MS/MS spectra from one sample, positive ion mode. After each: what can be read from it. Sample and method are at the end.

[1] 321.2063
79.0545:10[C6H7+] 93.0700:8[C7H9+] 97.1013:19[C7H13+] 107.0856:22[C8H11+] 109.1013:9[C8H13+] 125.0962:32[C8H13O+ (C11H16O3 lost)] 135.0806:16[C9H11O+ (C10H18O3 lost)] 153.0912:11[C9H13O2+ (C10H16O2 lost)] 163.0756:73[C10H11O2+ (C9H18O2 lost)] 165.0913:6[C10H13O2+ (C9H16O2 lost)] 171.1020:7[C9H15O3+ (C10H14O lost)] 175.1117:7[C12H15O+ (C7H14O3 lost)] 191.1069:15[C12H15O2+ (C7H14O2 lost)] 203.1279:28[C10H19O4+ (C9H10 lost)] 233.1539:100[C15H21O2+ (C4H8O2 lost)] 261.1854:9[C17H25O2+ (C2H4O2 lost)] 289.1802:63[C18H25O3+ (CH4O lost)] 321.2070:19[precursor]
ID: C19H29O4+; most likely C19H28O4 as [M+H]+. No structure assigned. Estimated probability 0.98. tR 10.6 min.

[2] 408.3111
79.0545:30[C6H7+] 81.0701:25[C6H9+] 91.0542:28[C7H7+] 93.0700:83[C7H9+] 97.0650:25[C6H9O+] 107.0856:41[C8H11+] 121.1013:36[C9H13+] 131.0857:32[C10H11+] 133.1012:24[C10H13+] 135.0806:100[C9H11O+] 145.1012:37[C11H13+] 149.0964:44[C10H13O+] 167.1067:44[C10H15O2+] 169.1012:24[C13H13+] 187.1118:35[C13H15O+] 219.1382:48[C14H19O2+ (C10H23NO2 lost)] 241.2165:29[C15H29O2+ (C9H13NO2 lost)] 331.2259:31
ID: The ion is C24H42NO4+. Estimated probability 1.00. tR 10.7 min.

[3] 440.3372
91.0543:32[C7H7+] 93.0700:20[C7H9+] 105.0700:16[C8H9+] 117.0700:42[C9H9+] 119.0857:21[C9H11+] 121.0649:17[C8H9O+] 131.0856:32[C10H11+] 133.1013:19[C10H13+] 141.0700:38[C11H9+] 145.1013:15[C11H13+] 155.0857:15[C12H11+] 157.1014:59[C12H13+] 159.1170:55[C12H15+] 161.0963:33[C11H13O+] 173.1327:34[C13H17+] 183.1170:94[C14H15+] 201.1275:100[C14H17O+] 233.1539:36[C15H21O2+]
ID: Best ion formula, uncertain: C25H46NO5+. Estimated probability 0.88. tR 10.5 min.

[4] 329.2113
79.0545:39[C6H7+] 81.0701:48[C6H9+] 91.0544:50[C7H7+] 93.0700:36[C7H9+] 95.0493:36[C6H7O+] 95.0856:26[C7H11+] 97.0649:100[C6H9O+] 105.0701:36[C8H9+] 107.0493:26[C7H7O+] 107.0857:21[C8H11+] 109.0650:29[C7H9O+] 117.0700:35[C9H9+] 119.0857:41[C9H11+] 131.0857:43[C10H11+ (C11H18O3 lost)] 143.0857:24[C11H11+ (C10H18O3 lost)] 147.0806:21[C10H11O+ (C11H18O2 lost)] 149.0962:30[C10H13O+ (C11H16O2 lost)] 329.2119:25[precursor]
ID: The ion is C21H29O3+. Estimated probability 1.00. tR 10.6 min.

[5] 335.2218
81.0701:8[C6H9+] 93.0700:11[C7H9+] 95.0856:8[C7H11+] 107.0856:11[C8H11+] 109.0649:8[C7H9O+] 119.0857:12[C9H11+] 133.1013:8[C10H13+] 135.0805:16[C9H11O+] 137.0962:12[C9H13O+ (C11H18O3 lost)] 149.0963:17[C10H13O+ (C10H18O3 lost)] 161.0963:11[C11H13O+ (C9H18O3 lost)] 173.0962:8[C12H13O+ (C8H18O3 lost)] 175.1119:9[C12H15O+ (C8H16O3 lost)] 179.1068:22[C11H15O2+ (C9H16O2 lost)] 191.1068:8[C12H15O2+ (C8H16O2 lost)] 231.1382:8[C15H19O2+ (C5H12O2 lost)] 303.1958:30[C19H27O3+ (CH4O lost)] 335.2220:100[precursor]
ID: The ion is C20H31O4+. Estimated probability 1.00. tR 10.6 min.

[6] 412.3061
79.0545:46[C6H7+] 81.0701:57[C6H9+] 91.0543:72[C7H7+] 93.0700:57[C7H9+] 105.0700:57[C8H9+] 117.0699:100[C9H9+] 119.0856:62[C9H11+] 129.0699:53[C10H9+] 131.0856:80[C10H11+] 133.1012:52[C10H13+] 143.0856:76[C11H11+] 145.1013:58[C11H13+] 157.1013:57[C12H13+] 159.1170:42[C12H15+] 161.0962:86[C11H13O+] 169.1013:44[C13H13+] 171.1169:43[C13H15+] 183.1169:50[C14H15+]
ID: The ion is C23H42NO5+. Estimated probability 0.97. tR 10.3 min.

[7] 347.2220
79.0545:19[C6H7+] 81.0701:18[C6H9+] 83.0494:15[C5H7O+] 91.0544:24[C7H7+] 93.0700:34[C7H9+] 99.0442:20[C5H7O2+] 105.0701:20[C8H9+] 107.0493:16[C7H7O+] 107.0857:30[C8H11+] 109.0649:18[C7H9O+] 111.0442:100[C6H7O2+] 117.0700:15[C9H9+] 119.0857:23[C9H11+] 131.0856:18[C10H11+] 135.0806:21[C9H11O+] 145.1014:16[C11H13+] 147.0806:24[C10H11O+] 153.0912:24[C9H13O2+ (C12H18O2 lost)]
ID: C21H31O4+; most likely C21H30O4 as [M+H]+. No structure assigned. Estimated probability 0.91. tR 10.3 min.

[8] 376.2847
81.0701:49[C6H9+] 85.0650:49[C5H9O+] 91.0544:59[C7H7+] 95.0856:60[C7H11+] 105.0700:52[C8H9+] 117.0700:91[C9H9+] 119.0857:60[C9H11+] 129.0549:54[C6H9O3+] 129.0697:67[C10H9+] 131.0857:100[C10H11+] 137.0963:54[C9H13O+] 141.0699:95[C11H9+] 143.0857:98[C11H11+] 145.1014:53[C11H13+] 157.1014:49[C12H13+] 183.1171:87[C14H15+ (C9H23NO3 lost)] 197.1327:59[C15H17+ (C8H21NO3 lost)] 209.1328:80
ID: The ion is C23H38NO3+. Estimated probability 0.98. tR 10.6 min.

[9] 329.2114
81.0701:51[C6H9+] 91.0543:46[C7H7+] 93.0700:39[C7H9+] 97.0649:70[C6H9O+] 105.0700:44[C8H9+] 107.0492:41[C7H7O+] 109.0649:100[C7H9O+] 117.0699:40[C9H9+] 119.0856:40[C9H11+] 131.0856:45[C10H11+ (C11H18O3 lost)] 143.0856:44[C11H11+ (C10H18O3 lost)] 145.0649:38[C10H9O+ (C11H20O2 lost)] 149.0963:67[C10H13O+ (C11H16O2 lost)] 161.0962:36[C11H13O+ (C10H16O2 lost)] 213.1277:38[C15H17O+ (C6H12O2 lost)] 279.1744:51[C20H23O+ (CH6O2 lost)] 297.1849:55[C20H25O2+ (CH4O lost)] 329.2114:87[precursor]
ID: The ion is C21H29O3+. Estimated probability 1.00. tR 10.5 min.

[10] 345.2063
79.0545:56[C6H7+] 81.0701:52[C6H9+] 91.0543:43[C7H7+] 93.0700:65[C7H9+] 101.0599:45[C5H9O2+] 105.0700:37[C8H9+] 107.0493:41[C7H7O+] 107.0856:46[C8H11+] 109.1013:44[C8H13+] 131.0857:36[C10H11+] 135.0442:52[C8H7O2+] 135.1169:45[C10H15+] 163.0392:100[C9H7O3+ (C12H22O lost)] 181.0497:96[C9H9O4+ (C12H20 lost)] 191.0705:37[C11H11O3+ (C10H18O lost)] 199.0603:38 313.1798:55[C20H25O3+ (CH4O lost)] 345.2054:37[precursor]
ID: The ion is C21H29O4+. Estimated probability 0.98. tR 10.6 min.

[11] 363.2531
81.0701:34[C6H9+] 87.0806:100[C5H11O+] 91.0543:31[C7H7+] 105.0700:22[C8H9+] 107.0492:24[C7H7O+] 109.0649:20[C7H9O+] 117.0699:26[C9H9+] 119.0856:17[C9H11+] 131.0856:22[C10H11+] 133.0649:24[C9H9O+] 133.1012:21[C10H13+] 145.1013:17[C11H13+] 157.1013:24[C12H13+] 159.1169:18[C12H15+] 169.1013:23[C13H13+ (C9H22O4 lost)] 183.1169:25[C14H15+ (C8H20O4 lost)] 187.1118:19[C13H15O+ (C9H20O3 lost)] 201.1274:20[C14H17O+ (C8H18O3 lost)]
ID: The ion is C22H35O4+. Estimated probability 1.00. tR 10.6 min.

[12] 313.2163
91.0543:27[C7H7+] 93.0700:25[C7H9+] 95.0856:27[C7H11+] 117.0700:25[C9H9+ (C12H20O2 lost)] 129.0699:40[C10H9+ (C11H20O2 lost)] 131.0854:27[C10H11+ (C11H18O2 lost)] 133.1012:25[C10H13+ (C11H16O2 lost)] 143.0856:40[C11H11+ (C10H18O2 lost)] 157.1014:35[C12H13+ (C9H16O2 lost)] 169.1012:34[C13H13+ (C8H16O2 lost)] 171.1170:44[C13H15+ (C8H14O2 lost)] 183.1169:29[C14H15+ (C7H14O2 lost)] 185.1325:27[C14H17+ (C7H12O2 lost)] 197.1326:28[C15H17+ (C6H12O2 lost)] 239.1795:34[C18H23+ (C3H6O2 lost)] 263.1796:41[C20H23+ (CH6O2 lost)] 281.1899:64[C20H25O+ (CH4O lost)] 313.2155:100[precursor]
ID: The ion is C21H29O2+. Estimated probability 1.00. tR 10.5 min.

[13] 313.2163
91.0544:21[C7H7+] 93.0700:26[C7H9+] 95.0857:23[C7H11+] 117.0700:24[C9H9+ (C12H20O2 lost)] 121.1013:25[C9H13+ (C12H16O2 lost)] 129.0699:33[C10H9+ (C11H20O2 lost)] 131.0857:25[C10H11+ (C11H18O2 lost)] 143.0857:35[C11H11+ (C10H18O2 lost)] 157.1015:31[C12H13+ (C9H16O2 lost)] 169.1013:25[C13H13+ (C8H16O2 lost)] 171.1170:34[C13H15+ (C8H14O2 lost)] 183.1170:27[C14H15+ (C7H14O2 lost)] 185.1326:23[C14H17+ (C7H12O2 lost)] 197.1326:26[C15H17+ (C6H12O2 lost)] 239.1798:32[C18H23+ (C3H6O2 lost)] 263.1796:34[C20H23+ (CH6O2 lost)] 281.1895:41[C20H25O+ (CH4O lost)] 313.2160:100[precursor]
ID: The ion is C21H29O2+. Estimated probability 1.00. tR 10.6 min.

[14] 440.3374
81.0701:88[C6H9+] 91.0544:71[C7H7+] 93.0700:78[C7H9+] 95.0857:78[C7H11+] 105.0700:66[C8H9+] 107.0856:72[C8H11+] 109.1015:59[C8H13+] 117.0700:65[C9H9+] 119.0856:100[C9H11+] 131.0856:73[C10H11+] 133.1013:84[C10H13+] 143.0859:66[C11H11+] 145.1014:82[C11H13+] 149.0963:57[C10H13O+] 161.0960:75[C11H13O+] 169.1009:57[C13H13+] 187.1121:67[C13H15O+] 286.2467:58
ID: The ion is C25H46NO5+. Estimated probability 0.91. tR 10.3 min.

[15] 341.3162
142.1591:41[C9H20N+ (C11H21NO2 lost)] 170.1541:43[C10H20NO+ (C10H21NO lost)] 172.1696:49[C10H22NO+ (C10H19NO lost)] 184.1697:5[C11H22NO+ (C9H19NO lost)] 212.1646:94[C12H22NO2+ (C8H19N lost)] 313.3214:100[C19H41N2O+ (CO lost)] 341.3164:12[precursor]
ID: C20H41N2O2+; most likely C20H40N2O2 as [M+H]+. No structure assigned. Estimated probability 0.99. tR 10.3 min.

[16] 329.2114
79.0545:40[C6H7+] 81.0701:67[C6H9+] 91.0543:47[C7H7+] 93.0700:51[C7H9+] 95.0856:53[C7H11+] 101.0599:54[C5H9O2+] 105.0701:49[C8H9+] 107.0857:38[C8H11+] 119.0857:47[C9H11+] 129.0699:46[C10H9+] 131.0856:42[C10H11+ (C11H18O3 lost)] 133.1014:40[C10H13+ (C11H16O3 lost)] 143.0856:47[C11H11+ (C10H18O3 lost)] 145.1013:56[C11H13+ (C10H16O3 lost)] 157.1013:35[C12H13+ (C9H16O3 lost)] 185.1327:62[C14H17+ (C7H12O3 lost)] 297.1851:42[C20H25O2+ (CH4O lost)] 329.2112:100[precursor]
ID: The ion is C21H29O3+. Estimated probability 1.00. tR 10.3 min.

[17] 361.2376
79.0545:79[C6H7+] 81.0701:46[C6H9+] 91.0543:51[C7H7+] 93.0700:100[C7H9+] 95.0856:27[C7H11+] 105.0700:48[C8H9+] 107.0493:45[C7H7O+] 107.0856:36[C8H11+] 109.0649:43[C7H9O+] 117.0700:29[C9H9+] 119.0856:38[C9H11+] 121.1013:45[C9H13+] 131.0857:43[C10H11+] 133.0649:28[C9H9O+] 135.0806:28[C9H11O+] 147.0804:32[C10H11O+] 329.2120:26[C21H29O3+ (CH4O lost)] 361.2414:36[precursor]
ID: The ion is C22H33O4+. Estimated probability 1.00. tR 10.6 min.

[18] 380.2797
81.0701:22[C6H9+] 89.0599:23 91.0543:23[C7H7+] 93.0700:26[C7H9+] 105.0700:24[C8H9+] 107.0493:38[C7H7O+] 117.0700:25[C9H9+] 119.0857:24[C9H11+] 131.0856:31[C10H11+] 143.0856:23[C11H11+] 145.1013:52[C11H13+] 149.0963:100[C10H13O+] 159.1170:27[C12H15+] 169.1013:38[C13H13+] 183.1170:27[C14H15+ (C8H23NO4 lost)] 187.1119:44[C13H15O+ (C9H23NO3 lost)] 219.1382:40[C14H19O2+ (C8H19NO2 lost)] 331.2272:22[C21H31O3+ (CH7NO lost)]
ID: C22H38NO4+; most likely C22H34O4 as [M+NH4]+. No structure assigned. Estimated probability 0.96. tR 10.7 min.

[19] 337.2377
75.0445:20[C3H7O2+] 79.0545:36[C6H7+] 81.0702:100[C6H9+] 93.0700:49[C7H9+] 95.0858:15[C7H11+] 107.0492:16[C7H7O+] 107.0857:22[C8H11+] 109.0650:19[C7H9O+] 109.1014:13[C8H13+] 113.0962:45[C7H13O+] 121.1013:23[C9H13+] 123.0806:19[C8H11O+] 127.0755:57[C7H11O2+] 127.1119:59[C8H15O+] 141.0911:13[C8H13O2+ (C12H20O2 lost)] 149.0963:16[C10H13O+ (C10H20O3 lost)] 151.0755:13[C9H11O2+ (C11H22O2 lost)] 337.2414:15[precursor]
ID: C20H33O4+; most likely C20H32O4 as [M+H]+. No structure assigned. Estimated probability 0.83. tR 10.5 min.
Candidates for C20H32O4 [M+H]+, with the chance of each: methyl 16-methoxy-9-oxooctadeca-10,12,14-trienoate, CCC(C=CC=CC=CC(=O)CCCCCCCC(=O)OC)OC, p=8%; methyl 15-methoxy-8-oxooctadeca-9,11,13-trienoate, CCCC(C=CC=CC=CC(=O)CCCCCCC(=O)OC)OC, p=3%; not listed, p=89%

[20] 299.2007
91.0544:14[C7H7+] 93.0700:15[C7H9+] 97.0650:19[C6H9O+] 117.0701:16[C9H9+ (C11H18O2 lost)] 129.0701:16[C10H9+ (C10H18O2 lost)] 131.0857:21[C10H11+ (C10H16O2 lost)] 143.0858:22[C11H11+ (C9H16O2 lost)] 157.1015:14[C12H13+ (C8H14O2 lost)] 169.1014:21[C13H13+ (C7H14O2 lost)] 183.1171:19[C14H15+ (C6H12O2 lost)] 185.0964:20[C13H13O+ (C7H14O lost)] 197.1327:17[C15H17+ (C5H10O2 lost)] 209.1328:16[C16H17+ (C4H10O2 lost)] 215.1435:24[C15H19O+ (C5H8O lost)] 229.1227:27[C15H17O2+ (C5H10 lost)] 263.1798:14[C20H23+ (2 H2O lost)] 281.1904:35[C20H25O+ (H2O lost)] 299.2005:100[precursor]
ID: The ion is C20H27O2+. Estimated probability 1.00. tR 10.6 min.

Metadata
Source given for the study: Ocean Environmental Samples
Mass spectrometer: Q Exactive
Method: Q Exactive
Data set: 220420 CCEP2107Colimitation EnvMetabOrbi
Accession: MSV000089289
